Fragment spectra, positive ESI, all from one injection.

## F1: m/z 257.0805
137.0232 [0.95] C7H5O3+ | 138.0267 [0.04] | 147.0438 [0.54] C9H7O2+ | 148.0471 [0.03] | 163.0385 [0.05] C9H7O3+ (C6H6O lost)
211.0750 [0.13] C14H11O2+ (CH2O2 lost) | 239.0699 [0.15] C15H11O3+ (H2O lost) | 242.0569 [0.05] | 257.0803 [1.00] C15H13O4+ precursor
Best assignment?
C15H12O4, seen as [M+H]+. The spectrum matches isoliquiritigenin, O=C(C=Cc1ccc(O)cc1)c1ccc(O)cc1O (MSI level 2). Could also be Liquiritigenin (O=C1CC(c2ccc(O)cc2)Oc2cc(O)ccc21). (Linear 1,3-diarylpropanoids). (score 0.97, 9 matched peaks). Retention 600 s.

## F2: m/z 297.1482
57.0697 [0.05] | 80.0740 [0.05] | 81.0696 [0.05] | 85.0642 [0.05] | 86.0825 [0.04]
105.0698 [0.06] | 106.8444 [0.04] | 107.0489 [1.00] C7H7O+ | 121.0283 [0.27] C7H5O2+ | 123.0440 [0.18] C7H7O2+
133.0646 [0.47] C9H9O+ | 137.0232 [0.06] | 149.0232 [0.06] | 155.0418 [0.05] | 159.0806 [0.23] C11H11O+
161.0957 [0.10] C11H13O+ | 185.0963 [0.06] C13H13O+ | 249.8746 [0.04] | 257.0806 [0.26] | 265.0845 [0.05]
What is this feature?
Tentative: 1,7-Bis(4-hydroxyphenyl)hept-1-en-3-one (C19H20O3, [M+H]+), c1cc(C=CC(=O)CCCCc2ccc(O)cc2)ccc1O, or a close isomer. Class: Diarylheptanoids. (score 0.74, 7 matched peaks). Retention 607 s.

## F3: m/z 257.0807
117.0337 [0.03] C8H5O+ | 119.0488 [0.03] C8H7O+ | 137.0232 [0.86] C7H5O3+ | 138.0266 [0.03] | 147.0439 [0.53] C9H7O2+
148.0473 [0.03] | 163.0391 [0.05] C9H7O3+ (C6H6O lost) | 211.0751 [0.14] C14H11O2+ (CH2O2 lost) | 229.0857 [0.08] | 239.0699 [0.14] C15H11O3+ (H2O lost)
242.0561 [0.05] | 257.0804 [1.00] C15H13O4+ precursor
Which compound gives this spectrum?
isoliquiritigenin, C15H12O4, [M+H]+, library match (level 2). SMILES O=C(C=Cc1ccc(O)cc1)c1ccc(O)cc1O Ambiguous: Liquiritigenin (O=C1CC(c2ccc(O)cc2)Oc2cc(O)ccc21) fits too. (Linear 1,3-diarylpropanoids). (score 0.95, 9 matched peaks). Retention 631 s.

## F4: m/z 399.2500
55.0545 [0.44] C4H7+ | 57.0701 [1.00] C4H9+ | 59.0492 [0.08] C3H7O+ | 75.0826 [0.04] | 83.0854 [0.35] C6H11+
88.0757 [0.11] | 98.9840 [0.68] H4O4P+ | 101.0960 [0.24] C6H13O+ | 124.9996 [0.12] C2H6O4P+ | 143.0103 [0.39] C2H8O5P+
197.8748 [0.05] | 199.0725 [0.94] C6H16O5P+ | 228.0667 [0.06] | 248.0231 [0.05] | 289.8136 [0.05]
What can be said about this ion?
Neutral formula C18H39O7P ([M+H]+); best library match Tri(butoxyethyl)phosphate, SMILES CCCCOCCOP(=O)(OCCOCCCC)OCCOCCCC. Belongs to Organic acids and derivatives / Organic phosphoric acids and derivatives. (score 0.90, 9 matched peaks). Retention 655 s.

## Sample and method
The study covers: Bacteria, Fungi
Mass spectrometer: Q Exactive Plus
Material: surface swab extract (ethanol) of wetted wood coupon
Extract: ethanol swab extract
Method: reverse phase LC-MS/MS, Q Exactive Plus
Project: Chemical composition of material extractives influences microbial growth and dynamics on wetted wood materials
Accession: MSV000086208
